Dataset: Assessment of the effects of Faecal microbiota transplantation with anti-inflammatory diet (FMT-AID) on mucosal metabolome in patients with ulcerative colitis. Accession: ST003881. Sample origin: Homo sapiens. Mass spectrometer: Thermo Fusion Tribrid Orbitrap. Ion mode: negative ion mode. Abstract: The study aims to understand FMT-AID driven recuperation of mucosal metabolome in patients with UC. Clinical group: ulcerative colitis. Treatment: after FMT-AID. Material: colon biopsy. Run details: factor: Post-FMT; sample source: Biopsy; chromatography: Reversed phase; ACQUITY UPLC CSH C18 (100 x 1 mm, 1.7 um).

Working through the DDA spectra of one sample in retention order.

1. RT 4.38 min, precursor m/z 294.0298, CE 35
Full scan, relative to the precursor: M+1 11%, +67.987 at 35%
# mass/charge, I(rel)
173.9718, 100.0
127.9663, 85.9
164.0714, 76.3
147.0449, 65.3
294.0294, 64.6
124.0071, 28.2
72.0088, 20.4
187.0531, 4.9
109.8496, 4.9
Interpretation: Not annotated.

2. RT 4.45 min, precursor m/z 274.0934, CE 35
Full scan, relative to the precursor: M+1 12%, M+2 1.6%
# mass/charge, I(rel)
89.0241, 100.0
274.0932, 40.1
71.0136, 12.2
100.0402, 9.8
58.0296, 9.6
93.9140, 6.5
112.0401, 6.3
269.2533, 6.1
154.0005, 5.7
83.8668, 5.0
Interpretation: Likely formula C11H17NO7 ([M-H]-, ion C11H16NO7-). (p = 0.95).
Annotated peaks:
- 274.0932 = C11H16NO7- precursor
- 112.0401 = C5H6NO2-
- 100.0402 = C4H6NO2-
- 89.0241 = C3H5O3-
- 71.0136 = C3H3O2-
- 58.0296 = C2H4NO-
Ranked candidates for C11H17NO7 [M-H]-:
- CC(O)=NC1C2OCC(O2)C(O)C1OC(C)C(=O)O 0.43
- CC(=O)NC1C2COC(O2)C(O)C1OC(C)C(=O)O 0.06
- other 0.51

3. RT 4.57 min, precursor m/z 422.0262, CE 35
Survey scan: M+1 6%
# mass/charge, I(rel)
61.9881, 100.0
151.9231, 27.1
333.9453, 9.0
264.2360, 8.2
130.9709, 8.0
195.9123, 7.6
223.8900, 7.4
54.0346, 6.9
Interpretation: No annotation.

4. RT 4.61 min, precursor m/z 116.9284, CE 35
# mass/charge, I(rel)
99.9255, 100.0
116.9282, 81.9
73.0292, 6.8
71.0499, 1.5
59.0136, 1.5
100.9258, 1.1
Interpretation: Unassigned.

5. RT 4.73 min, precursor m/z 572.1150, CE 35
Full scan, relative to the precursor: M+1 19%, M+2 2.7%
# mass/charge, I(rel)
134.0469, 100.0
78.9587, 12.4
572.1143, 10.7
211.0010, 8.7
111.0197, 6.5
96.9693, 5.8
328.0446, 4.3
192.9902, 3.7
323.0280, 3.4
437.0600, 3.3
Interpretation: Likely formula C19H24N7O12P ([M-H]-, ion C19H23N7O12P-). (p = 0.99).
Annotated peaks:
- 572.1143 = C19H23N7O12P- precursor
- 211.0010 = C5H8O7P-
- 134.0469 = C5H4N5-
- 111.0197 = C4H3N2O2-
- 96.9693 = H2O4P-
- 78.9587 = O3P-
Ranked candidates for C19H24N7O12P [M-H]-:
- Nc1ncnc2c1ncn2C1OC(CO)C(OP(=O)(O)OCC2OC(n3ccc(=O)[nH]c3=O)C(O)C2O)C1O 0.48
- Uridylyladenosine, Nc1ncnc2c1ncn2C1OC(COP(=O)(O)OC2C(CO)OC(n3ccc(=O)[nH]c3=O)C2O)C(O)C1O 0.15
- Nc1ncnc2c1ncn2C1OC(CO)C(O)C1OP(=O)(O)OCC1OC(n2ccc(=O)[nH]c2=O)C(O)C1O 0.07
- Nc1ncnc2c1ncn2C1OC(COP(=O)(O)OC2C(O)C(CO)OC2n2ccc(O)nc2=O)C(O)C1O 0.05
- other 0.25

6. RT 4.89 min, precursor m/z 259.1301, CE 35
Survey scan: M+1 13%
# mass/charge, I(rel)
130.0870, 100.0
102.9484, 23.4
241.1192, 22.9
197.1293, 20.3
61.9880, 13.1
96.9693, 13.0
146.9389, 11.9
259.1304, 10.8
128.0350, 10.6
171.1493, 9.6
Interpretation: The ion is C11H19N2O5-. Class: Carboxylic acids and derivatives. (p = 1.00).
Annotated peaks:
- 259.1304 = C11H19N2O5- precursor
- 241.1192 = C11H17N2O4-
- 197.1293 = C10H17N2O2-
- 171.1493 = C9H19N2O-
- 130.0870 = C6H12NO2-
- 128.0350 = C5H6NO3-

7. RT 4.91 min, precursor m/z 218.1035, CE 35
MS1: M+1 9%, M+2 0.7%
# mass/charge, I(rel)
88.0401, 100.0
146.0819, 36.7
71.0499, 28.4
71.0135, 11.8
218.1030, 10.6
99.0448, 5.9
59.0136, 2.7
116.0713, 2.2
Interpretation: [M-H]- of pantothenic acid (C9H17NO5); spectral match. CC(C)(CO)C(O)C(=O)NCCC(=O)O. Belongs to Organooxygen compounds.
Annotated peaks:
- 218.1030 = C9H16NO5- precursor
- 146.0819 = C6H12NO3- (*NC(=O)C(O)C(C)(C)CO)
- 116.0713 = C5H10NO2-
- 99.0448 = C5H7O2-
- 88.0401 = C3H6NO2-
- 71.0499 = C4H7O- (*C(C)(C)CO)
- 71.0135 = C3H3O2-
- 59.0136 = C2H3O2- acetate or sugar cross-ring ion

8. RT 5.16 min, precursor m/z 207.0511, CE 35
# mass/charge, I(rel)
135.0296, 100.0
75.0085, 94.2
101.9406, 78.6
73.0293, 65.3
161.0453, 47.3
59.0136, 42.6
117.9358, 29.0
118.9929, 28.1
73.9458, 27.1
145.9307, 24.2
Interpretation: The ion is C7H11O7-. (p = 0.99).
Annotated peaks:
- 161.0453 = C6H9O5-
- 135.0296 = C4H7O5-
- 75.0085 = C2H3O3-
- 73.0293 = C3H5O2-
- 59.0136 = C2H3O2-

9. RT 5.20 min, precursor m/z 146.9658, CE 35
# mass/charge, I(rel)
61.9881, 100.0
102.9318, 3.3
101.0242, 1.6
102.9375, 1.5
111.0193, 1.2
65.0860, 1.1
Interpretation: No annotation.

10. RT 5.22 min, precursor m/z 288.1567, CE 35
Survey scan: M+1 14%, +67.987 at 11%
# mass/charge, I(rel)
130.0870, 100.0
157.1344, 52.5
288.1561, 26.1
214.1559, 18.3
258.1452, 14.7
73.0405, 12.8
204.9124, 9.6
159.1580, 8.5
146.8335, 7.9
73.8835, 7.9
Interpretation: Likely formula C12H23N3O5 ([M-H]-, ion C12H22N3O5-). (p = 0.97).
Annotated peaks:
- 288.1561 = C12H22N3O5- precursor
- 258.1452 = C11H20N3O4-
- 214.1559 = C10H20N3O2-
- 157.1344 = C8H17N2O-
- 130.0870 = C6H12NO2-
- 73.0405 = C2H5N2O-
Ranked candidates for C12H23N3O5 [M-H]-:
- Ser-Ala-Ile, CCC(C)C(NC(=O)C(C)NC(=O)C(N)CO)C(=O)O 0.13
- Ser-Ala-Leu, CC(C)CC(NC(=O)C(C)NC(=O)C(N)CO)C(=O)O 0.10
- other 0.77

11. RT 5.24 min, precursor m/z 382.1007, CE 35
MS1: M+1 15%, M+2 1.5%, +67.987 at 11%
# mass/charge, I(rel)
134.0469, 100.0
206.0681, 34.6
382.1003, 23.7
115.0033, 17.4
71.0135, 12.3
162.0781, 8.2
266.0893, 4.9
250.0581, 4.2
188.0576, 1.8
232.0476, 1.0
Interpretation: [M-H]- of S-N6-succinyladenosine (C14H17N5O8); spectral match. O=C(O)CC(Nc1ncnc2c1ncn2C1OC(CO)C(O)C1O)C(=O)O. Belongs to Purine nucleosides.
Annotated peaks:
- 382.1003 = C14H16N5O8- precursor
- 266.0893 = C10H12N5O4- (*Nc1ncnc2c1ncn2C1OC(CO)C(O)C1O)
- 250.0581 = C9H8N5O4- (*n1cnc2c(NC(CC(=O)O)C(=O)O)ncnc21)
- 206.0681 = C8H8N5O2-
- 188.0576 = C8H6N5O-
- 162.0781 = C7H8N5-
- 134.0469 = C5H4N5- deprotonated adenine
- 115.0033 = C4H3O4- (*C(CC(=O)O)C(=O)O)
- 71.0135 = C3H3O2-

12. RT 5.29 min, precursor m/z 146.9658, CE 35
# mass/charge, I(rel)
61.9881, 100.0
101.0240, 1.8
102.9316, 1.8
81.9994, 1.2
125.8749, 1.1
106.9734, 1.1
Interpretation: Unknown.

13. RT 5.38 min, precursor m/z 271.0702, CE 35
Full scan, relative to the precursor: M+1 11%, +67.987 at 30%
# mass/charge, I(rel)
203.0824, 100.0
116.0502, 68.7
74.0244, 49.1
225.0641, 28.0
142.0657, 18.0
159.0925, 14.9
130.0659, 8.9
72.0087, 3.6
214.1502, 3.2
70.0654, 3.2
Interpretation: The ion is C12H12N2NaO4-. Another ion of the same compound would help confirm this. (p = 0.96).
Annotated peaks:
- 225.0641 = C11H10N2NaO2-
- 203.0824 = C11H11N2O2-
- 159.0925 = C10H11N2-
- 142.0657 = C10H8N-
- 130.0659 = C9H8N-
- 116.0502 = C8H6N-
- 74.0244 = C2H4NO2-

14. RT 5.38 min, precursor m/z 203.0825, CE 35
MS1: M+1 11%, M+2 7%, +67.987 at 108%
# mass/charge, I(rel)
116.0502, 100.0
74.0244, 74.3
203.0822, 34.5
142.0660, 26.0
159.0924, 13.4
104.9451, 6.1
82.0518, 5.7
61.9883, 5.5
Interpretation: The ion is C11H11N2O2-. Class: Indoles and derivatives. (p = 1.00).
Annotated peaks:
- 203.0822 = C11H11N2O2- precursor
- 159.0924 = C10H11N2-
- 142.0660 = C10H8N-
- 116.0502 = C8H6N-
- 74.0244 = C2H4NO2-

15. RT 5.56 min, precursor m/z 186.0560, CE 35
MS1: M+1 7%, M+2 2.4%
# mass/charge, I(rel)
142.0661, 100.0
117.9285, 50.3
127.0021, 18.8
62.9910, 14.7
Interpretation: Likely formula C11H9NO2 ([M-H]-, ion C11H8NO2-). (p = 0.92).
Annotated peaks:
- 142.0661 = C10H8N-
Ranked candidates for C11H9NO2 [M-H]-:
- 3-amino-2-naphthoic acid, Nc1cc2ccccc2cc1C(=O)O 0.28
- Indoleacrylic acid, O=C(O)C=Cc1c[nH]c2ccccc12 0.04
- other 0.68

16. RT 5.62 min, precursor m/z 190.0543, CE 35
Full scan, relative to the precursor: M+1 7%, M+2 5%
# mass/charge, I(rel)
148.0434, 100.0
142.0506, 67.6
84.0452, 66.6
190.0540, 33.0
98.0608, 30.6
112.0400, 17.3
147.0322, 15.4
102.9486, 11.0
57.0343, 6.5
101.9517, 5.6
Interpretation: C7H13NO3S, seen as [M-H]-. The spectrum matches N-acetyl-dl-methionine, CSCCC(N=C(C)O)C(=O)O (MSI level 2).
Annotated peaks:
- 190.0540 = C7H12NO3S- precursor
- 148.0434 = C5H10NO2S-
- 142.0506 = C6H8NO3-
- 112.0400 = C5H6NO2-
- 98.0608 = C5H8NO-
- 84.0452 = C4H6NO-
- 57.0343 = C3H5O-

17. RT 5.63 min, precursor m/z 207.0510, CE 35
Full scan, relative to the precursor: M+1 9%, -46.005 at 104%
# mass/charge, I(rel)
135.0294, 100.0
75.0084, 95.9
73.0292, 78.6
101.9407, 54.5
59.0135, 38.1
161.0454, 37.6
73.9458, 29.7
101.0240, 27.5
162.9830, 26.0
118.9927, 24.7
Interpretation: The ion is C7H11O7-. (p = 0.99).
Annotated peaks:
- 161.0454 = C6H9O5-
- 135.0294 = C4H7O5-
- 101.0240 = C4H5O3-
- 75.0084 = C2H3O3-
- 73.0292 = C3H5O2-
- 59.0135 = C2H3O2-

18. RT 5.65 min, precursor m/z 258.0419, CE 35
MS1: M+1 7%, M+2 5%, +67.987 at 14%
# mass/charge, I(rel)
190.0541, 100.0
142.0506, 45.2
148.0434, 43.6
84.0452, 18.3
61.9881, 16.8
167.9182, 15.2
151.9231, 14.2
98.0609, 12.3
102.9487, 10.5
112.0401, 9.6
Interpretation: The ion is C8H13NNaO5S-. Class: Carboxylic acids and derivatives. Another ion of the same compound would help confirm this. (p = 0.98).
Annotated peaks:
- 190.0541 = C7H12NO3S-
- 148.0434 = C5H10NO2S-
- 142.0506 = C6H8NO3-
- 112.0401 = C5H6NO2-
- 98.0609 = C5H8NO-
- 84.0452 = C4H6NO-

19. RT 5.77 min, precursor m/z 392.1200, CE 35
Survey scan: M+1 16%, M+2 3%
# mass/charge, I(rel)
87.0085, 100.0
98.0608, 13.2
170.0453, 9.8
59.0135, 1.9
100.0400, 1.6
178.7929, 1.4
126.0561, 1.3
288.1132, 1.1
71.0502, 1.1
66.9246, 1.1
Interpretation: Likely formula C15H23NO11 ([M-H]-, ion C15H22NO11-). Class: Organooxygen compounds. (p = 0.92).
Annotated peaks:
- 170.0453 = C7H8NO4-
- 98.0608 = C5H8NO-
- 87.0085 = C3H3O3-
Ranked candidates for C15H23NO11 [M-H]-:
- CC(=O)NC1C(O)CC(O)(C(=O)O)OC1C(O)C(COC(C)=O)OC(C)=O 0.18
- CC(=O)NC1C(O)CC(O)(C(=O)O)OC1C(OC(C)=O)C(O)COC(C)=O 0.12
- CC(=O)NC(C(O)CC(=O)C(=O)O)C(O)C(OC(C)=O)C(O)COC(C)=O 0.03
- other 0.67

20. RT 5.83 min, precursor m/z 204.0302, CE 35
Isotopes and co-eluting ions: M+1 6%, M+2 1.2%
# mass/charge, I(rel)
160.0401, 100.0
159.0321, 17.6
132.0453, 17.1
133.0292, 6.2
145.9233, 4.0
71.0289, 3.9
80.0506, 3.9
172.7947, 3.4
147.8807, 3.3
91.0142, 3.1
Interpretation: Likely formula C10H7NO4 ([M-H]-, ion C10H6NO4-). (p = 0.98).
Annotated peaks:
- 160.0401 = C9H6NO2-
- 159.0321 = C9H5NO2-•
- 133.0292 = C8H5O2-
- 132.0453 = C8H6NO-

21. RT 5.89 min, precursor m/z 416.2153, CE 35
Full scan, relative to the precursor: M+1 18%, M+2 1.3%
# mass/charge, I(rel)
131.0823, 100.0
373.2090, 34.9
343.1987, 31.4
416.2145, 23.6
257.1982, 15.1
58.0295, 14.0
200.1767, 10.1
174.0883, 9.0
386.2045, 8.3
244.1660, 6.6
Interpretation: Likely formula C17H31N5O7 ([M-H]-, ion C17H30N5O7-). Class: Polypeptides. (p = 0.99).
Annotated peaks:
- 416.2145 = C17H30N5O7- precursor
- 386.2045 = C16H28N5O6-
- 373.2090 = C16H29N4O6-
- 343.1987 = C15H27N4O5-
- 257.1982 = C12H25N4O2-
- 244.1660 = C11H22N3O3-
- 200.1767 = C10H22N3O-
- 174.0883 = C6H12N3O3-
- 131.0823 = C5H11N2O2-
- 58.0295 = C2H4NO-

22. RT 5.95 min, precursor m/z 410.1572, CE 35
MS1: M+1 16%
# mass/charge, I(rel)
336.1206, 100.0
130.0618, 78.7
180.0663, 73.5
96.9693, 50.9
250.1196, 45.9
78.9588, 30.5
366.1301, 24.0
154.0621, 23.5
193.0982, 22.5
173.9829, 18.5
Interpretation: The ion is C18H24N3O8-. Class: Polypeptides. (p = 1.00).
Annotated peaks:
- 366.1301 = C16H20N3O7-
- 336.1206 = C17H20O7-•
- 250.1196 = C12H16N3O3-
- 193.0982 = C10H13N2O2-
- 180.0663 = C9H10NO3-
- 154.0621 = C6H8N3O2-
- 130.0618 = C4H8N3O2-

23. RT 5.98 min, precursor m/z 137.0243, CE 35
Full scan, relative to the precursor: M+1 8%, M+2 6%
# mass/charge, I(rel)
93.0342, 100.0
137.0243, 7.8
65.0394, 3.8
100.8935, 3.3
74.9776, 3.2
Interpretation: Likely formula C7H6O3 ([M-H]-, ion C7H5O3-). (p = 0.98).
Annotated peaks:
- 137.0243 = C7H5O3- precursor
- 93.0342 = C6H5O-
Ranked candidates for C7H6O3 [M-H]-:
- Salicylic acid, O=C(O)c1ccccc1O 0.41
- 4-Hydroxybenzoic acid, O=C(O)c1ccc(O)cc1 0.09
- 3-(furan-3-yl)prop-2-enoic acid, O=C(O)C=Cc1ccoc1 0.04
- other 0.46

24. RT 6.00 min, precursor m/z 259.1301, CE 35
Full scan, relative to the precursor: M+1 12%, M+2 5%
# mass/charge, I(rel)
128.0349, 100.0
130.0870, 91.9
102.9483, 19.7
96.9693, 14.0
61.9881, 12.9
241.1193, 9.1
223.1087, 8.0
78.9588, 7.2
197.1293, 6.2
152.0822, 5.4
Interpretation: The ion is C11H19N2O5-. Class: Carboxylic acids and derivatives. (p = 1.00).
Annotated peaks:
- 241.1193 = C11H17N2O4-
- 223.1087 = C11H15N2O3-
- 197.1293 = C10H17N2O2-
- 130.0870 = C6H12NO2-
- 128.0349 = C5H6NO3-

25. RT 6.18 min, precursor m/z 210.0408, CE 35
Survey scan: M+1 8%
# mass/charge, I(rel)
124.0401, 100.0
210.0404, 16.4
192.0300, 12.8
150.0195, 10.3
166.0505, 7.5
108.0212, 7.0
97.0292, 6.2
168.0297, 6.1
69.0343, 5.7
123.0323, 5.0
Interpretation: The ion is C9H8NO5-. Class: Benzene and substituted derivatives. (p = 1.00).
Annotated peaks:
- 210.0404 = C9H8NO5- precursor
- 192.0300 = C9H6NO4-
- 168.0297 = C7H6NO4-
- 166.0505 = C8H8NO3-
- 150.0195 = C7H4NO3-
- 124.0401 = C6H6NO2-
- 97.0292 = C5H5O2-
- 69.0343 = C4H5O-

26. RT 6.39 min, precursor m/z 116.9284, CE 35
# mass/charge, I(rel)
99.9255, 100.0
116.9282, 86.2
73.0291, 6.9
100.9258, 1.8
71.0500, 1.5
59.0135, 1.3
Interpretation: Unassigned.

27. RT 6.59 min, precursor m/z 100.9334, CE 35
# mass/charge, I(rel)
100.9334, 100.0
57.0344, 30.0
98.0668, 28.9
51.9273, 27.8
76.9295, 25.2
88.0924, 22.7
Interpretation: Unknown.

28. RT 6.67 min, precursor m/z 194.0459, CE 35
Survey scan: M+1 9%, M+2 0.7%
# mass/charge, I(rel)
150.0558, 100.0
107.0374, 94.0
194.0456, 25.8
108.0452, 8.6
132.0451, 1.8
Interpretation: N-Acetyl Mesalazine, CC(=O)Nc1ccc(O)c(C(=O)O)c1; C9H9NO4, [M-H]-. No standard was run. (p = 0.96).
Annotated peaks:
- 194.0456 = C9H8NO4- precursor
- 150.0558 = C8H8NO2-
- 108.0452 = C6H6NO-
- 107.0374 = C6H5NO-•
Ranked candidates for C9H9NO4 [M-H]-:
- N-Acetyl Mesalazine, CC(=O)Nc1ccc(O)c(C(=O)O)c1 0.96
- other 0.04

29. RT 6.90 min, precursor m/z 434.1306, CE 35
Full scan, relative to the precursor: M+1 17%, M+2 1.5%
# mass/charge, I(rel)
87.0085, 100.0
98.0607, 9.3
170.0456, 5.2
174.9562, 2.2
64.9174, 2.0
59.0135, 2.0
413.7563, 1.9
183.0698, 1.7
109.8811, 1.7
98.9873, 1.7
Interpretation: Best ion formula, uncertain: C17H24NO12-. (p = 0.72).
Annotated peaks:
- 170.0456 = C7H8NO4-
- 98.0607 = C5H8NO-
- 87.0085 = C3H3O3-
Ranked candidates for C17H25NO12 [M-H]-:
- CC(=O)NC1C(O)CC(O)(C(=O)O)OC1C(OC(C)=O)C(COC(C)=O)OC(C)=O 0.33
- other 0.67

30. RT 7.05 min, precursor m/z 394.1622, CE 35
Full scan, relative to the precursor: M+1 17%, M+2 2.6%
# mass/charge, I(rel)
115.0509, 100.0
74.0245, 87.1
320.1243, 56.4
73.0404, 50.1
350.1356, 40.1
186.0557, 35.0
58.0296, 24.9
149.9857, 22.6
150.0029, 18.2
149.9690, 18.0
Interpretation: The ion is C18H24N3O7-. (p = 1.00).
Annotated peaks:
- 350.1356 = C16H20N3O6-
- 320.1243 = C15H18N3O5-
- 186.0557 = C11H8NO2-
- 115.0509 = C4H7N2O2-
- 74.0245 = C2H4NO2-
- 73.0404 = C2H5N2O-
- 58.0296 = C2H4NO-

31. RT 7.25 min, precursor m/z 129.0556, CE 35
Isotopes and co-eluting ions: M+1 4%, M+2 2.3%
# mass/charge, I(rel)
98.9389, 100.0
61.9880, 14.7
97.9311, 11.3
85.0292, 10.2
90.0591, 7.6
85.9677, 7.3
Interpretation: No confident match or formula.

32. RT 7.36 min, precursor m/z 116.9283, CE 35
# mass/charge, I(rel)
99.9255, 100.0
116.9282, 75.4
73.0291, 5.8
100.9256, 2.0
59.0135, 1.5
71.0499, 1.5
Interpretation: Unassigned.

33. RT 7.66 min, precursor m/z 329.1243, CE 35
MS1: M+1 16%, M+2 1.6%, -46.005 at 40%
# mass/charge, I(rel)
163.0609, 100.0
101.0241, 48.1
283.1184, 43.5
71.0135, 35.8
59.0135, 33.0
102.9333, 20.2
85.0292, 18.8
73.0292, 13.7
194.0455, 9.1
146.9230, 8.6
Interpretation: The ion is C15H21O8-. (p = 1.00).
Annotated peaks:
- 283.1184 = C14H19O6-
- 163.0609 = C6H11O5-
- 101.0241 = C4H5O3-
- 85.0292 = C4H5O2-
- 73.0292 = C3H5O2-
- 71.0135 = C3H3O2-
- 59.0135 = C2H3O2-

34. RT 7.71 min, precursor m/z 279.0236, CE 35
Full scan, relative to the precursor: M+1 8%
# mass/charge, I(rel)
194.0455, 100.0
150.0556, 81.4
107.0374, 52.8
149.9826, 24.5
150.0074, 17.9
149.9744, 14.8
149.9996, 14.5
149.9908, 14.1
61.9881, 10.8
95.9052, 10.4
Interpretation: No annotation.

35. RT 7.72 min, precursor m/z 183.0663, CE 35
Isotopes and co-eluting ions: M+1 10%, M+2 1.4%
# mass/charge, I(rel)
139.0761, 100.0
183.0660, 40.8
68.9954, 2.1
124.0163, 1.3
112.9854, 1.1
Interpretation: Likely formula C9H12O4 ([M-H]-, ion C9H11O4-). (p = 0.99).
Annotated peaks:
- 183.0660 = C9H11O4- precursor
- 139.0761 = C8H11O2-
Ranked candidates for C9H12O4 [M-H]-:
- bicyclo[2.2.1]heptane-2,3-dicarboxylic acid, O=C(O)C1C2CCC(C2)C1C(=O)O 0.21
- 1-methylcyclohex-4-ene-1,2-dicarboxylic acid, CC1(C(=O)O)CC=CCC1C(=O)O 0.03
- other 0.76

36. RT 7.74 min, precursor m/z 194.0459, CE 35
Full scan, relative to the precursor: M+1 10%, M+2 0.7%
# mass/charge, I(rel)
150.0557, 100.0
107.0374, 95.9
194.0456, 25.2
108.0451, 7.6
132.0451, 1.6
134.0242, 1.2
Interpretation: The ion is C9H8NO4-. Class: Benzene and substituted derivatives. (p = 1.00).
Annotated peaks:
- 194.0456 = C9H8NO4- precursor
- 150.0557 = C8H8NO2-
- 108.0451 = C6H6NO-
- 107.0374 = C6H5NO-•

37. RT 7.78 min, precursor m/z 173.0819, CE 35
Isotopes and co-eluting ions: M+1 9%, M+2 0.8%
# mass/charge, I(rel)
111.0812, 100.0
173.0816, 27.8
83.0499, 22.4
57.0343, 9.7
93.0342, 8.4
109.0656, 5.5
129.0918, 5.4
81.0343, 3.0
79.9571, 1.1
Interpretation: [M-H]- of Suberic acid (C8H14O4); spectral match. C(CCCCC(=O)O)CC(=O)O Lipid shorthand: FA 8:1;O2. No standard was run, so an isomer is possible.
Annotated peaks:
- 173.0816 = C8H13O4- precursor
- 129.0918 = C7H13O2-
- 111.0812 = C7H11O-
- 109.0656 = C7H9O-
- 83.0499 = C5H7O-
- 81.0343 = C5H5O-
- 57.0343 = C3H5O-

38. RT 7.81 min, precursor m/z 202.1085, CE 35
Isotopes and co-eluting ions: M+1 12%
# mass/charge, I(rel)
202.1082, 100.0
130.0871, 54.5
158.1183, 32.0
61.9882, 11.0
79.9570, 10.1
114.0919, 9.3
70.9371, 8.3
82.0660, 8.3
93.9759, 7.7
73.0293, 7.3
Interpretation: The ion is C9H16NO4-. Class: Carboxylic acids and derivatives. (p = 1.00).
Annotated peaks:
- 202.1082 = C9H16NO4- precursor
- 158.1183 = C8H16NO2-
- 130.0871 = C6H12NO2-
- 114.0919 = C6H12NO-
- 82.0660 = C5H8N-
- 73.0293 = C3H5O2-
